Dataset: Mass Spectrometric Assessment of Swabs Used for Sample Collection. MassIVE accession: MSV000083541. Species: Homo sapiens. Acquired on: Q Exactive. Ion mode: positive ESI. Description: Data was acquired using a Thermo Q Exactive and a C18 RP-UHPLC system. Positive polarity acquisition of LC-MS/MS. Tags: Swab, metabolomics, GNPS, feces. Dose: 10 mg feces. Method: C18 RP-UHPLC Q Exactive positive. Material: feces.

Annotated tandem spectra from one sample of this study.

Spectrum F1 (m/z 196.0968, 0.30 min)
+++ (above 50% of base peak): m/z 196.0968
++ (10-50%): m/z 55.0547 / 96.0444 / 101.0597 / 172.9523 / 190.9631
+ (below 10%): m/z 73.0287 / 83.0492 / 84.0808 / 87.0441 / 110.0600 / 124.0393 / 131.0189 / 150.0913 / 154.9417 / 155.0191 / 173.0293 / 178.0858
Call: The ion is C10H14NO3+. Confidence 0.95.
Peaks:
  55.0547 C4H7+ (loss of C6H7NO3)
  73.0287 C3H5O2+ (loss of C7H9NO)
  83.0492 C5H7O+ (loss of C5H7NO2)
  84.0808 C5H10N+ (loss of C5H4O3)
  87.0441 C4H7O2+ (loss of C6H7NO)
  96.0444 C5H6NO+ (loss of C5H8O2)
  101.0597 C5H9O2+ (loss of C5H5NO)
  110.0600 C6H8NO+ (loss of C4H6O2)
  124.0393 C6H6NO2+ (loss of C4H8O)
  150.0913 C9H12NO+ (loss of CH2O2)
  178.0858 C10H12NO2+ (loss of H2O)
  196.0968 C10H14NO3+ (precursor)

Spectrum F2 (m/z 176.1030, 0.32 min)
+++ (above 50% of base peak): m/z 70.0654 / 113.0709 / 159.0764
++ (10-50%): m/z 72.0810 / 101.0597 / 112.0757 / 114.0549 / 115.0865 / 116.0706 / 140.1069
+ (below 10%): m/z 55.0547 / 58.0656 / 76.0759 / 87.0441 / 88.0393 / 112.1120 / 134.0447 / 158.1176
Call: C6H13N3O3, [M+H]+: Citrulline or an isomer (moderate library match). NC(=O)NCCCC(N)C(=O)O. Belongs to Organic acids and derivatives > Carboxylic acids and derivatives.
Peaks:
  70.0654 C4H8N+ (loss of C2H6N2O3)
  113.0709 C5H9N2O+ (loss of CH5NO2)
  114.0549 C5H8NO2+ (loss of CH6N2O)
  115.0865 C5H11N2O+ (loss of CH3NO2)
  116.0706 C5H10NO2+ (loss of CH4N2O)
  159.0764 C6H11N2O3+ (loss of NH3)

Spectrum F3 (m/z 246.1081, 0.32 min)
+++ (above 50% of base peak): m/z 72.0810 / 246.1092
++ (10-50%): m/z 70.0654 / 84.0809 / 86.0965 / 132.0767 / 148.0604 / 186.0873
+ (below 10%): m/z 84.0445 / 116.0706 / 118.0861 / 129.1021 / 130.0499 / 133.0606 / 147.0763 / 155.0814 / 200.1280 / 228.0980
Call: The ion is C9H16N3O5+. Confidence 0.96.
Peaks:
  70.0654 C4H8N+ (loss of C5H8N2O5)
  72.0810 C4H10N+ (loss of C5H6N2O5)
  84.0445 C4H6NO+ (loss of C5H10N2O4)
  84.0809 C5H10N+ (loss of C4H6N2O5)
  86.0965 C5H12N+ (loss of C4H4N2O5)
  116.0706 C5H10NO2+ (loss of C4H6N2O3)
  118.0861 C5H12NO2+ (loss of C4H4N2O3)
  129.1021 C6H13N2O+ (loss of C3H3NO4)
  130.0499 C5H8NO3+ (loss of C4H8N2O2)
  132.0767 C4H10N3O2+ (loss of C5H6O3)
  133.0606 C4H9N2O3+ (loss of C5H7NO2)
  147.0763 C5H11N2O3+ (loss of C4H5NO2)
  148.0604 C5H10NO4+ (loss of C4H6N2O)
  155.0814 C7H11N2O2+ (loss of C2H5NO3)
  186.0873 C7H12N3O3+ (loss of C2H4O2)
  228.0980 C9H14N3O4+ (loss of H2O)
  246.1092 C9H16N3O5+ (precursor)

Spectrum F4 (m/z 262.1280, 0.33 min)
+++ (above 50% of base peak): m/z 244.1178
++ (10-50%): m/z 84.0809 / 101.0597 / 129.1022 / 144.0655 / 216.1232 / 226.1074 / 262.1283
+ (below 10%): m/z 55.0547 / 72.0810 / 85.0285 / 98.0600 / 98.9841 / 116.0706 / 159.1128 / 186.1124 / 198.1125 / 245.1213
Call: The ion is C11H20NO6+. Confidence 1.00.
Peaks:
  55.0547 C4H7+
  72.0810 C4H10N+ (loss of C7H10O6)
  84.0809 C5H10N+ (loss of C6H10O6)
  85.0285 C4H5O2+ (loss of C7H15NO4)
  98.0600 C5H8NO+ (loss of C6H12O5)
  101.0597 C5H9O2+ (loss of C6H11NO4)
  116.0706 C5H10NO2+ (loss of C6H10O4)
  144.0655 C6H10NO3+ (loss of C5H10O3)
  186.1124 C9H16NO3+ (loss of C2H4O3)
  198.1125 C10H16NO3+ (loss of CH2O2 + H2O)
  216.1232 C10H18NO4+ (loss of CH2O2)
  226.1074 C11H16NO4+ (loss of 2 H2O)
  244.1178 C11H18NO5+ (loss of H2O)
  262.1283 C11H20NO6+ (precursor)

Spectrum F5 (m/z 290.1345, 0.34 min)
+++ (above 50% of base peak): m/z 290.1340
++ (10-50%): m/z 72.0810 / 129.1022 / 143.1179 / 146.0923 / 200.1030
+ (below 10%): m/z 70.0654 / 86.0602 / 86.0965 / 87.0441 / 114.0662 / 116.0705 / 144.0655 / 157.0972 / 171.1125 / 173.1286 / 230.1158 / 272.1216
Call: The ion is C11H20N3O6+. Confidence 0.93.
Peaks:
  70.0654 C4H8N+
  72.0810 C4H10N+
  86.0602 C4H8NO+
  86.0965 C5H12N+
  87.0441 C4H7O2+
  114.0662 C4H8N3O+ (loss of C7H12O5)
  116.0705 C5H10NO2+ (loss of C6H10N2O4)
  129.1022 C6H13N2O+ (loss of C5H7NO5)
  143.1179 C7H15N2O+ (loss of C4H5NO5)
  144.0655 C6H10NO3+ (loss of C5H10N2O3)
  146.0923 C5H12N3O2+ (loss of C6H8O4)
  157.0972 C7H13N2O2+ (loss of C4H7NO4)
  171.1125 C8H15N2O2+ (loss of C3H5NO4)
  173.1286 C8H17N2O2+ (loss of C3H3NO4)
  200.1030 C8H14N3O3+ (loss of C3H6O3)
  290.1340 C11H20N3O6+ (precursor)

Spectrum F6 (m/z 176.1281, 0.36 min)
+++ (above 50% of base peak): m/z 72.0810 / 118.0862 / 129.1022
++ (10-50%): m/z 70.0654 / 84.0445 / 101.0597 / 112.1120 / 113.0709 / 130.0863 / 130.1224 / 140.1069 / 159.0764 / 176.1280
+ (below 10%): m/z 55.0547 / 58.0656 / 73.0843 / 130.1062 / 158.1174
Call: Ion C8H18NO3+, likely [M+H]+ of C8H17NO3; structure open. Confidence 0.97.
Peaks:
  55.0547 C4H7+ (loss of C4H11NO3)
  58.0656 C3H8N+ (loss of C5H10O3)
  70.0654 C4H8N+ (loss of C4H10O3)
  72.0810 C4H10N+ (loss of C4H8O3)
  84.0445 C4H6NO+ (loss of C4H12O2)
  101.0597 C5H9O2+ (loss of C3H9NO)
  112.1120 C7H14N+ (loss of CH2O2 + H2O)
  118.0862 C5H12NO2+ (loss of C3H6O)
  130.0863 C6H12NO2+ (loss of C2H6O)
  130.1224 C7H16NO+ (loss of CH2O2)
  140.1069 C8H14NO+ (loss of 2 H2O)
  158.1174 C8H16NO2+ (loss of H2O)
  176.1280 C8H18NO3+ (precursor)
Ranked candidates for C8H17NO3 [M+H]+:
  5-(2-hydroxypropylamino)pentanoic acid, CC(O)CNCCCCC(=O)O (33%)
  5-(1-hydroxypropan-2-ylamino)pentanoic acid, CC(CO)NCCCCC(=O)O (6%)
  not listed (61%)

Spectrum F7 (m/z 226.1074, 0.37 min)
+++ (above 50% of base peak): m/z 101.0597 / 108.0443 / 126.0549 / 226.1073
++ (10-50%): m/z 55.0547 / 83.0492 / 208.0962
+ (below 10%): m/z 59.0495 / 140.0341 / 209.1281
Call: Ion C11H16NO4+, likely [M+H]+ of C11H15NO4; structure open. Confidence 0.86.
Peaks:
  55.0547 C4H7+ (loss of C7H9NO4)
  59.0495 C3H7O+ (loss of C8H9NO3)
  83.0492 C5H7O+ (loss of C6H9NO3)
  101.0597 C5H9O2+ (loss of C6H7NO2)
  108.0443 C6H6NO+ (loss of C5H10O3)
  126.0549 C6H8NO2+ (loss of C5H8O2)
  140.0341 C6H6NO3+ (loss of C5H10O)
  208.0962 C11H14NO3+ (loss of H2O)
  226.1073 C11H16NO4+ (precursor)

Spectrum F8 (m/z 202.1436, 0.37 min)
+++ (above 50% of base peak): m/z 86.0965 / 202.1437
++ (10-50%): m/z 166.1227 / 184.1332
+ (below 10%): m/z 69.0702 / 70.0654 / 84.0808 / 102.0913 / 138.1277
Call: Ion C10H20NO3+, likely [M+H]+ of C10H19NO3; structure open. Confidence 0.89.
Peaks:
  69.0702 C5H9+ (loss of C5H11NO3)
  70.0654 C4H8N+ (loss of C6H12O3)
  84.0808 C5H10N+ (loss of C5H10O3)
  86.0965 C5H12N+ (loss of C5H8O3)
  102.0913 C5H12NO+ (loss of C5H8O2)
  138.1277 C9H16N+ (loss of CH2O2 + H2O)
  166.1227 C10H16NO+ (loss of 2 H2O)
  184.1332 C10H18NO2+ (loss of H2O)
  202.1437 C10H20NO3+ (precursor)

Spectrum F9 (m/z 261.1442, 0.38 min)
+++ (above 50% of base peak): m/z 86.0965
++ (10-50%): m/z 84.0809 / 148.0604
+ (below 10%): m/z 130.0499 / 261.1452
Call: Level 2: Leu-Glu | C11H20N2O5 | [M+H]+ | CC(C)CC(N)C(=O)NC(CCC(=O)O)C(=O)O Regioisomers cannot be ruled out by MS2.
Peaks:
  84.0809 C5H10N+ (loss of C6H11NO5)
  86.0965 C5H12N+ (loss of C6H9NO5)
  130.0499 C5H8NO3+ (loss of C6H13NO2)
  148.0604 C5H10NO4+ (loss of C6H11NO)
  261.1452 C11H21N2O5+ (precursor)

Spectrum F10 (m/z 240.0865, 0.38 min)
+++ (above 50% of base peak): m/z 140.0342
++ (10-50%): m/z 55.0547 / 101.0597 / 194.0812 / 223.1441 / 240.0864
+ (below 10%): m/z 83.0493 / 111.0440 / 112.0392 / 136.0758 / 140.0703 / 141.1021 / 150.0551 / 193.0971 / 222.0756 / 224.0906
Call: Ion C11H14NO5+, likely [M+H]+ of C11H13NO5; structure open. Class: Pyridines and derivatives. Confidence 0.95.
Peaks:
  55.0547 C4H7+ (loss of C7H7NO5)
  83.0493 C5H7O+ (loss of C6H7NO4)
  101.0597 C5H9O2+ (loss of C6H5NO3)
  111.0440 C6H7O2+ (loss of C5H7NO3)
  112.0392 C5H6NO2+ (loss of C6H8O3)
  136.0758 C8H10NO+ (loss of C3H4O4)
  140.0342 C6H6NO3+ (loss of C5H8O2)
  140.0703 C7H10NO2+ (loss of C4H4O3)
  150.0551 C8H8NO2+ (loss of C3H6O3)
  194.0812 C10H12NO3+ (loss of CH2O2)
  222.0756 C11H12NO4+ (loss of H2O)
  240.0864 C11H14NO5+ (precursor)

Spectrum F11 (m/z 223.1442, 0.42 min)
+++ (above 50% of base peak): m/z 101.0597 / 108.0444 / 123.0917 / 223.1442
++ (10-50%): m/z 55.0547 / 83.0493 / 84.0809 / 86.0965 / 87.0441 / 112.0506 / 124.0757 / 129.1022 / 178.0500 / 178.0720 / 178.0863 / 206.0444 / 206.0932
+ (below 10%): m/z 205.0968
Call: The ion is C12H19N2O2+. Confidence 0.96.
Peaks:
  55.0547 C4H7+ (loss of C8H12N2O2)
  83.0493 C5H7O+ (loss of C7H12N2O)
  84.0809 C5H10N+ (loss of C7H9NO2)
  86.0965 C5H12N+ (loss of C7H7NO2)
  87.0441 C4H7O2+ (loss of C8H12N2)
  101.0597 C5H9O2+ (loss of C7H10N2)
  108.0444 C6H6NO+ (loss of C6H13NO)
  123.0917 C7H11N2+ (loss of C5H8O2)
  124.0757 C7H10NO+ (loss of C5H9NO)
  129.1022 C6H13N2O+ (loss of C6H6O)
  178.0863 C10H12NO2+ (loss of C2H7N)
  223.1442 C12H19N2O2+ (precursor)

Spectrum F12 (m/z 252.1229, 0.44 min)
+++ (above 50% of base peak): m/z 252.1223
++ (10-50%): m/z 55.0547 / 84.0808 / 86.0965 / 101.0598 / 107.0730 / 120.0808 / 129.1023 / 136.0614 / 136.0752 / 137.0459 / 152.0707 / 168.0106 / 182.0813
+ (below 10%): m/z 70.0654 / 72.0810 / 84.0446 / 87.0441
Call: Ion C13H18NO4+, likely [M+H]+ of C13H17NO4; structure open. Confidence 0.85.
Peaks:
  55.0547 C4H7+ (loss of C9H11NO4)
  70.0654 C4H8N+ (loss of C9H10O4)
  72.0810 C4H10N+ (loss of C9H8O4)
  84.0446 C4H6NO+ (loss of C9H12O3)
  84.0808 C5H10N+ (loss of C8H8O4)
  86.0965 C5H12N+ (loss of C8H6O4)
  87.0441 C4H7O2+ (loss of C9H11NO2)
  101.0598 C5H9O2+ (loss of C8H9NO2)
  107.0730 C7H9N+•
  120.0808 C8H10N+ (loss of C5H8O4)
  136.0752 C8H10NO+ (loss of C5H8O3)
  152.0707 C8H10NO2+ (loss of C5H8O2)
  182.0813 C9H12NO3+ (loss of C4H6O)
  252.1223 C13H18NO4+ (precursor)

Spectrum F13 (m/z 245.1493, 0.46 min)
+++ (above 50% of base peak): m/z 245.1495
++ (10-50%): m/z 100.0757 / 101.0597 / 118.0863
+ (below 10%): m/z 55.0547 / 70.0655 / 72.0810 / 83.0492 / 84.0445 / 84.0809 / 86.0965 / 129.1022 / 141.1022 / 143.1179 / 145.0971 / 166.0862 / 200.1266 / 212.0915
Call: The ion is C11H21N2O4+. Class: Carboxylic acids and derivatives. Confidence 0.99.
Peaks:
  55.0547 C4H7+ (loss of C7H14N2O4)
  70.0655 C4H8N+ (loss of C7H13NO4)
  72.0810 C4H10N+ (loss of C7H11NO4)
  83.0492 C5H7O+ (loss of C6H14N2O3)
  84.0445 C4H6NO+ (loss of C7H15NO3)
  84.0809 C5H10N+ (loss of C6H11NO4)
  86.0965 C5H12N+ (loss of C6H9NO4)
  100.0757 C5H10NO+ (loss of C6H11NO3)
  101.0597 C5H9O2+ (loss of C6H12N2O2)
  118.0863 C5H12NO2+ (loss of C6H9NO2)
  129.1022 C6H13N2O+ (loss of C5H8O3)
  141.1022 C7H13N2O+ (loss of C4H8O3)
  143.1179 C7H15N2O+ (loss of C4H6O3)
  145.0971 C6H13N2O2+ (loss of C5H8O2)
  166.0862 C9H12NO2+ (loss of C2H9NO2)
  245.1495 C11H21N2O4+ (precursor)

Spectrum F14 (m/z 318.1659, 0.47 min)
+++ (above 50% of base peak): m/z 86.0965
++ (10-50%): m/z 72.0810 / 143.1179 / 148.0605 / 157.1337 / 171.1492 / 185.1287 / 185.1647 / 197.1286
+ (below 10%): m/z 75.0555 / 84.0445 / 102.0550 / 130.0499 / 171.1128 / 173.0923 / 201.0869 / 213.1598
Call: Ion C13H24N3O6+, likely [M+H]+ of C13H23N3O6; structure open. Class: Polypeptides. Confidence 0.98.
Peaks:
  72.0810 C4H10N+
  75.0555 C2H7N2O+
  84.0445 C4H6NO+
  86.0965 C5H12N+
  102.0550 C4H8NO2+
  130.0499 C5H8NO3+ (loss of C8H16N2O3)
  143.1179 C7H15N2O+ (loss of C6H9NO5)
  148.0605 C5H10NO4+ (loss of C8H14N2O2)
  157.1337 C8H17N2O+ (loss of C5H7NO5)
  171.1128 C8H15N2O2+ (loss of C5H9NO4)
  171.1492 C9H19N2O+ (loss of C4H5NO5)
  173.0923 C7H13N2O3+ (loss of C6H11NO3)
  185.1287 C9H17N2O2+ (loss of C4H7NO4)
  185.1647 C10H21N2O+ (loss of C3H3NO5)
  197.1286 C10H17N2O2+ (loss of C3H7NO4)
  201.0869 C8H13N2O4+ (loss of C5H11NO2)
  213.1598 C11H21N2O2+ (loss of C2H3NO4)

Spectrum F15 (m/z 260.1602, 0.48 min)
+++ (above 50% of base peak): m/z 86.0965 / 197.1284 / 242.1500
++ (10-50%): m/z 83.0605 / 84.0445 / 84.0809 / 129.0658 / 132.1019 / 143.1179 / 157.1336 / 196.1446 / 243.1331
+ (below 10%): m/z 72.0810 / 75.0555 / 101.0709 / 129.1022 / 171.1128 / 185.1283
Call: Ion C11H22N3O4+, likely [M+H]+ of C11H21N3O4; structure open. Class: Carboxylic acids and derivatives. Confidence 0.98.
Peaks:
  72.0810 C4H10N+ (loss of C7H12N2O4)
  75.0555 C2H7N2O+ (loss of C9H15NO3)
  83.0605 C4H7N2+ (loss of C7H15NO4)
  84.0445 C4H6NO+ (loss of C7H16N2O3)
  84.0809 C5H10N+ (loss of C6H12N2O4)
  86.0965 C5H12N+ (loss of C6H10N2O4)
  101.0709 C4H9N2O+ (loss of C7H13NO3)
  129.0658 C5H9N2O2+ (loss of C6H13NO2)
  129.1022 C6H13N2O+ (loss of C5H9NO3)
  132.1019 C6H14NO2+ (loss of C5H8N2O2)
  143.1179 C7H15N2O+ (loss of C4H7NO3)
  157.1336 C8H17N2O+ (loss of C3H5NO3)
  171.1128 C8H15N2O2+ (loss of C3H7NO2)
  185.1283 C9H17N2O2+ (loss of C2H5NO2)
  196.1446 C10H18N3O+ (loss of CH2O2 + H2O)
  197.1284 C10H17N2O2+ (loss of CH5NO2)
  242.1500 C11H20N3O3+ (loss of H2O)
  243.1331 C11H19N2O4+ (loss of NH3)
Ranked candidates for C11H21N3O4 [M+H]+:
  Gln-Ile, CCC(C)C(NC(=O)C(N)CCC(N)=O)C(=O)O (10%)
  Gln-Leu, CC(C)CC(NC(=O)C(N)CCC(N)=O)C(=O)O (6%)
  not listed (84%)

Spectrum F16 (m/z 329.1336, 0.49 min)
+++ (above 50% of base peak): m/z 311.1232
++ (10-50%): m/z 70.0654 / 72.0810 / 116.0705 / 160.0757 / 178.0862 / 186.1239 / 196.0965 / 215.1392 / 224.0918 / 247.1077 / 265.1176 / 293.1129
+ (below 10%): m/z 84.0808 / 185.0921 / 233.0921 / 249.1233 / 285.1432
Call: Ion C14H21N2O7+, likely [M+H]+ of C14H20N2O7; structure open. Confidence 0.95.
Peaks:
  70.0654 C4H8N+
  72.0810 C4H10N+
  84.0808 C5H10N+
  116.0705 C5H10NO2+
  160.0757 C10H10NO+ (loss of C4H11NO6)
  178.0862 C10H12NO2+ (loss of C4H9NO5)
  185.0921 C8H13N2O3+ (loss of C6H8O4)
  196.0965 C10H14NO3+ (loss of C4H7NO4)
  215.1392 C10H19N2O3+ (loss of C4H2O4)
  224.0918 C11H14NO4+ (loss of C3H7NO3)
  233.0921 C12H13N2O3+ (loss of C2H8O4)
  247.1077 C13H15N2O3+ (loss of CH6O4)
  249.1233 C13H17N2O3+ (loss of CH4O4)
  265.1176 C13H17N2O4+ (loss of CH2O2 + H2O)
  285.1432 C13H21N2O5+ (loss of CO2)
  293.1129 C14H17N2O5+ (loss of 2 H2O)
  311.1232 C14H19N2O6+ (loss of H2O)

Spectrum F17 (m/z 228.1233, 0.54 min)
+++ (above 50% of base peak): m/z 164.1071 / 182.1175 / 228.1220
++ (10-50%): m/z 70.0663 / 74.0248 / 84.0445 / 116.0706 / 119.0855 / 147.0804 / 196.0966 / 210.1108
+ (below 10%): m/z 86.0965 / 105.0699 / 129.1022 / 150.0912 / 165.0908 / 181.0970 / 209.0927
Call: Ion C11H18NO4+, likely [M+H]+ of C11H17NO4; structure open. Class: Carboxylic acids and derivatives. Confidence 0.96.
Peaks:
  84.0445 C4H6NO+ (loss of C7H12O3)
  86.0965 C5H12N+ (loss of C6H6O4)
  105.0699 C8H9+ (loss of C3H9NO4)
  116.0706 C5H10NO2+ (loss of C6H8O2)
  119.0855 C9H11+ (loss of C2H7NO4)
  147.0804 C10H11O+ (loss of CH7NO3)
  150.0912 C9H12NO+ (loss of C2H6O3)
  164.1071 C10H14NO+ (loss of CH2O2 + H2O)
  165.0908 C10H13O2+ (loss of CH5NO2)
  182.1175 C10H16NO2+ (loss of CH2O2)
  196.0966 C10H14NO3+ (loss of CH4O)
  228.1220 C11H18NO4+ (precursor)

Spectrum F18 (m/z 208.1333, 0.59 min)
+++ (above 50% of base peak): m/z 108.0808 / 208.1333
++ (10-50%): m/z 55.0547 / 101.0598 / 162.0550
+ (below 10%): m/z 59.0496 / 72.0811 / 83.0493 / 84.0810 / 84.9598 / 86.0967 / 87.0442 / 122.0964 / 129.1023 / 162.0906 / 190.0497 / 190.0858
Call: The ion is C12H18NO2+. Confidence 1.00.
Peaks:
  55.0547 C4H7+ (loss of C8H11NO2)
  59.0496 C3H7O+ (loss of C9H11NO)
  72.0811 C4H10N+ (loss of C8H8O2)
  83.0493 C5H7O+ (loss of C7H11NO)
  84.0810 C5H10N+ (loss of C7H8O2)
  86.0967 C5H12N+ (loss of C7H6O2)
  87.0442 C4H7O2+ (loss of C8H11N)
  101.0598 C5H9O2+ (loss of C7H9N)
  108.0808 C7H10N+ (loss of C5H8O2)
  122.0964 C8H12N+ (loss of C4H6O2)
  162.0906 C10H12NO+ (loss of C2H6O)
  208.1333 C12H18NO2+ (precursor)

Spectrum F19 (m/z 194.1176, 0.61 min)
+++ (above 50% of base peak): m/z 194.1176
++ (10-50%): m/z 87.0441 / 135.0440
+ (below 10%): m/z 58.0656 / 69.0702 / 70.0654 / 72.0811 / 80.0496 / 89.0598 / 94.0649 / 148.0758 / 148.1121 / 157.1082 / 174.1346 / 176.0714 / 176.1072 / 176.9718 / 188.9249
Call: The ion is C11H16NO2+. Confidence 1.00.
Peaks:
  58.0656 C3H8N+ (loss of C8H8O2)
  69.0702 C5H9+ (loss of C6H7NO2)
  70.0654 C4H8N+ (loss of C7H8O2)
  72.0811 C4H10N+ (loss of C7H6O2)
  80.0496 C5H6N+ (loss of C6H10O2)
  87.0441 C4H7O2+ (loss of C7H9N)
  94.0649 C6H8N+ (loss of C5H8O2)
  135.0440 C8H7O2+ (loss of C3H9N)
  148.0758 C9H10NO+ (loss of C2H6O)
  148.1121 C10H14N+ (loss of CH2O2)
  176.1072 C11H14NO+ (loss of H2O)
  194.1176 C11H16NO2+ (precursor)
Ranked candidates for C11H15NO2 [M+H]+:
  3,4-Methylenedioxy-N-methylamphetamine (MDMA), CNC(C)Cc1ccc2c(c1)OCO2 (14%)
  not listed (86%)

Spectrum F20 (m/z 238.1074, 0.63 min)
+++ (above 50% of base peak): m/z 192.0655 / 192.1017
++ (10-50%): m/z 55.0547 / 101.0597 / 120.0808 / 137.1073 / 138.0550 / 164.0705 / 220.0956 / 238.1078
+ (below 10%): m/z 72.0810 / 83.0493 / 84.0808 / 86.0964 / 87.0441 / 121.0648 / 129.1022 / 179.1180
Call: Ion C12H16NO4+, likely [M+H]+ of C12H15NO4; structure open. Confidence 0.90.
Peaks:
  55.0547 C4H7+ (loss of C8H9NO4)
  72.0810 C4H10N+ (loss of C8H6O4)
  83.0493 C5H7O+ (loss of C7H9NO3)
  84.0808 C5H10N+ (loss of C7H6O4)
  86.0964 C5H12N+ (loss of C7H4O4)
  87.0441 C4H7O2+ (loss of C8H9NO2)
  101.0597 C5H9O2+ (loss of C7H7NO2)
  120.0808 C8H10N+ (loss of C4H6O4)
  121.0648 C8H9O+ (loss of C4H7NO3)
  138.0550 C7H8NO2+ (loss of C5H8O2)
  164.0705 C9H10NO2+ (loss of C3H6O2)
  192.0655 C10H10NO3+ (loss of C2H6O)
  192.1017 C11H14NO2+ (loss of CH2O2)
  220.0956 C12H14NO3+ (loss of H2O)
  238.1078 C12H16NO4+ (precursor)

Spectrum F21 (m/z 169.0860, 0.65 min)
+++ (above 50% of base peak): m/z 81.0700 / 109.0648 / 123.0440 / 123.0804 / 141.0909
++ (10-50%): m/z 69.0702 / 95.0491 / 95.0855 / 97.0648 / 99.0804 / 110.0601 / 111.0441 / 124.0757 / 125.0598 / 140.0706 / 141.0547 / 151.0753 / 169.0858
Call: The ion is C9H13O3+. Confidence 1.00.
Peaks:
  69.0702 C5H9+ (loss of C4H4O3)
  81.0700 C6H9+ (loss of C3H4O3)
  95.0491 C6H7O+ (loss of C3H6O2)
  95.0855 C7H11+ (loss of C2H2O3)
  97.0648 C6H9O+ (loss of C3H4O2)
  99.0804 C6H11O+ (loss of C3H2O2)
  109.0648 C7H9O+ (loss of C2H4O2)
  111.0441 C6H7O2+ (loss of C3H6O)
  123.0440 C7H7O2+ (loss of C2H6O)
  123.0804 C8H11O+ (loss of CH2O2)
  125.0598 C7H9O2+ (loss of C2H4O)
  141.0547 C7H9O3+ (loss of C2H4)
  141.0909 C8H13O2+ (loss of CO)
  151.0753 C9H11O2+ (loss of H2O)
  169.0858 C9H13O3+ (precursor)

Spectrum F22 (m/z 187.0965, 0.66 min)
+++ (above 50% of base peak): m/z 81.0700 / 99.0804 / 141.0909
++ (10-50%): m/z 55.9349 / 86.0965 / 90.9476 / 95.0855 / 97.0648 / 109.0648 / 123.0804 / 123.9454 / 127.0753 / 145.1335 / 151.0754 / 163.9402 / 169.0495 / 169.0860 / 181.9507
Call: Best formula C9H14O4 as [M+H]+; not identified further.
Peaks:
  81.0700 C6H9+ (loss of C3H6O4)
  95.0855 C7H11+ (loss of C2H4O4)
  97.0648 C6H9O+ (loss of C3H6O3)
  99.0804 C6H11O+ (loss of C3H4O3)
  109.0648 C7H9O+ (loss of C2H6O3)
  123.0804 C8H11O+ (loss of CH2O2 + H2O)
  127.0753 C7H11O2+ (loss of C2H4O2)
  141.0909 C8H13O2+ (loss of CH2O2)
  151.0754 C9H11O2+ (loss of 2 H2O)
  169.0860 C9H13O3+ (loss of H2O)

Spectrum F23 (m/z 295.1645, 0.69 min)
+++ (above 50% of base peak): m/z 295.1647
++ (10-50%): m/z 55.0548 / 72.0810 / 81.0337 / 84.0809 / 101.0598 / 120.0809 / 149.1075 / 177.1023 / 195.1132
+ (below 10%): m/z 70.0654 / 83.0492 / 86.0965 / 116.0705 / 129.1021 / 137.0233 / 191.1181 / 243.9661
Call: Tentative composition C15H23N2O4+. Confidence 0.78.
Peaks:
  55.0548 C4H7+
  70.0654 C4H8N+
  72.0810 C4H10N+
  81.0337 C5H5O+
  83.0492 C5H7O+
  84.0809 C5H10N+
  86.0965 C5H12N+
  101.0598 C5H9O2+ (loss of C10H14N2O2)
  116.0705 C5H10NO2+ (loss of C10H13NO2)
  120.0809 C8H10N+ (loss of C7H13NO4)
  129.1021 C6H13N2O+ (loss of C9H10O3)
  137.0233 C7H5O3+ (loss of C8H18N2O)
  149.1075 C9H13N2+ (loss of C6H10O4)
  177.1023 C10H13N2O+ (loss of C5H10O3)
  191.1181 C11H15N2O+ (loss of C4H8O3)
  195.1132 C10H15N2O2+ (loss of C5H8O2)
  295.1647 C15H23N2O4+ (precursor)

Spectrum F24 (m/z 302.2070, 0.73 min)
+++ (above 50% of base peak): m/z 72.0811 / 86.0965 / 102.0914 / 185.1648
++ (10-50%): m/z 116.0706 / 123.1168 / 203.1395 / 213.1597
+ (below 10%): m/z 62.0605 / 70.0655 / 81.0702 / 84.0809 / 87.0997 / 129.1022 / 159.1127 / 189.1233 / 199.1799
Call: Ion C14H28N3O4+, likely [M+H]+ of C14H27N3O4; structure open. Confidence 0.97.
Peaks:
  62.0605 C2H8NO+
  70.0655 C4H8N+
  72.0811 C4H10N+
  81.0702 C6H9+
  84.0809 C5H10N+
  86.0965 C5H12N+
  102.0914 C5H12NO+
  116.0706 C5H10NO2+ (loss of C9H18N2O2)
  123.1168 C9H15+ (loss of C5H13N3O4)
  129.1022 C6H13N2O+ (loss of C8H15NO3)
  159.1127 C7H15N2O2+ (loss of C7H13NO2)
  185.1648 C10H21N2O+ (loss of C4H7NO3)
  189.1233 C8H17N2O3+ (loss of C6H11NO)
  199.1799 C11H23N2O+ (loss of C3H5NO3)
  203.1395 C9H19N2O3+ (loss of C5H9NO)
  213.1597 C11H21N2O2+ (loss of C3H7NO2)

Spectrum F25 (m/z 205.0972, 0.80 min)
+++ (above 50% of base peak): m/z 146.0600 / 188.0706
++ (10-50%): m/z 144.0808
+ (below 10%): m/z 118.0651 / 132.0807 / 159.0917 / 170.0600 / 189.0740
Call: Neutral formula C11H12N2O2 ([M+H]+); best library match Tryptophan, SMILES NC(Cc1c[nH]c2ccccc12)C(=O)O. Ambiguous: O=C(O)CNCc1c[nH]c2ccccc12 fits too. (Indoles and derivatives).
Peaks:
  118.0651 C8H8N+ (loss of C3H5NO2)
  132.0807 C9H10N+ (loss of C2H3NO2)
  144.0808 C10H10N+ (loss of CH3NO2)
  146.0600 C9H8NO+ (loss of C2H5NO)
  159.0917 C10H11N2+ (loss of CH2O2)
  170.0600 C11H8NO+ (loss of H2O + NH3)
  188.0706 C11H10NO2+ (loss of NH3)

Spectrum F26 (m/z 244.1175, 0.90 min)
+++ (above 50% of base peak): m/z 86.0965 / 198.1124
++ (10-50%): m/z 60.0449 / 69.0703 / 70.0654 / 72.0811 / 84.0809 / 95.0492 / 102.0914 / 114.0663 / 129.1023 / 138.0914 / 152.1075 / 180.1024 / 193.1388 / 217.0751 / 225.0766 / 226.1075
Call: Ion C11H18NO5+, likely [M+H]+ of C11H17NO5; structure open. Class: Carboxylic acids and derivatives. Confidence 0.93.
Peaks:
  60.0449 C2H6NO+ (loss of C9H12O4)
  69.0703 C5H9+ (loss of C6H9NO5)
  70.0654 C4H8N+ (loss of C7H10O5)
  72.0811 C4H10N+ (loss of C7H8O5)
  84.0809 C5H10N+ (loss of C6H8O5)
  86.0965 C5H12N+ (loss of C6H6O5)
  95.0492 C6H7O+ (loss of C5H11NO4)
  102.0914 C5H12NO+ (loss of C6H6O4)
  138.0914 C8H12NO+ (loss of C3H6O4)
  152.1075 C9H14NO+ (loss of C2H4O4)
  180.1024 C10H14NO2+ (loss of CH2O2 + H2O)
  198.1124 C10H16NO3+ (loss of CH2O2)
  226.1075 C11H16NO4+ (loss of H2O)

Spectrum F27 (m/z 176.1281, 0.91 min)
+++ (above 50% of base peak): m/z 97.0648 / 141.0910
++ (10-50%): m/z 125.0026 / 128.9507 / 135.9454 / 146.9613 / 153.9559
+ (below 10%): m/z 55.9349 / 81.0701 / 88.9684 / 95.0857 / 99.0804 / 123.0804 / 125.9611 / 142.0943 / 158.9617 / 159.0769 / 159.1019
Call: Ion C8H18NO3+, likely [M+NH4]+ of C8H14O3; structure open. Confidence 0.95.
Peaks:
  81.0701 C6H9+ (loss of C2H9NO3)
  95.0857 C7H11+ (loss of CH7NO3)
  97.0648 C6H9O+ (loss of C2H9NO2)
  99.0804 C6H11O+ (loss of C2H7NO2)
  123.0804 C8H11O+ (loss of 2 H2O + NH3)
  141.0910 C8H13O2+ (loss of H2O + NH3)
  159.1019 C8H15O3+ (loss of NH3)
Ranked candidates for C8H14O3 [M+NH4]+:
  5-ethyl-5-[(1R)-1-hydroxyethyl]oxolan-2-one, CCC1(C(C)O)CCC(=O)O1 (5%)
  4-ethyl-5-oxohexanoic acid, CCC(CCC(=O)O)C(C)=O (5%)
  6-(1-hydroxyethyl)-5-methyloxan-2-one, CC(O)C1OC(=O)CCC1C (4%)
  not listed (86%)

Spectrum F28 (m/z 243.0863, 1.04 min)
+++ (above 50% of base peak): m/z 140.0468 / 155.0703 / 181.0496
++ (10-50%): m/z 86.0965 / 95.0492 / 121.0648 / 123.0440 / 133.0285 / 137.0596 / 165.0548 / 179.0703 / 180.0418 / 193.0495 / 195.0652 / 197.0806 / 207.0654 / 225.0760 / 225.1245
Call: Formula C11H14O6 ([M+H]+), rings plus double bonds: 5. No structure assigned.
Peaks:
  95.0492 C6H7O+ (loss of C5H8O5)
  121.0648 C8H9O+ (loss of C3H6O5)
  123.0440 C7H7O2+ (loss of C4H8O4)
  133.0285 C8H5O2+ (loss of C3H10O4)
  137.0596 C8H9O2+ (loss of C3H6O4)
  140.0468 C7H8O3+•
  155.0703 C8H11O3+ (loss of C3H4O3)
  165.0548 C9H9O3+ (loss of C2H6O3)
  179.0703 C10H11O3+ (loss of CH2O2 + H2O)
  180.0418 C9H8O4+•
  181.0496 C9H9O4+ (loss of C2H6O2)
  193.0495 C10H9O4+ (loss of CH6O2)
  195.0652 C10H11O4+ (loss of CH4O2)
  197.0806 C10H13O4+ (loss of CH2O2)
  207.0654 C11H11O4+ (loss of 2 H2O)
  225.0760 C11H13O5+ (loss of H2O)

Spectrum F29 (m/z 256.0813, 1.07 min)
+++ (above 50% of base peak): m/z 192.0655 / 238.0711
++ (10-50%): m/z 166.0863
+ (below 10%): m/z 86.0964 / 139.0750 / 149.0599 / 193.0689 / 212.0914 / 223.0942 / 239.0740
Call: Ion C11H14NO6+, likely [M+H]+ of C11H13NO6; structure open. Class: Carboxylic acids and derivatives. Confidence 0.93.
Peaks:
  139.0750 C8H11O2+ (loss of C3H3NO4)
  149.0599 C9H9O2+ (loss of C2H5NO4)
  166.0863 C9H12NO2+ (loss of C2H2O4)
  192.0655 C10H10NO3+ (loss of CH2O2 + H2O)
  212.0914 C10H14NO4+ (loss of CO2)
  238.0711 C11H12NO5+ (loss of H2O)
Ranked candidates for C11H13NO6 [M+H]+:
  Caramboxin, COc1cc(O)c(C(=O)O)c(CC(N)C(=O)O)c1 (23%)
  not listed (77%)
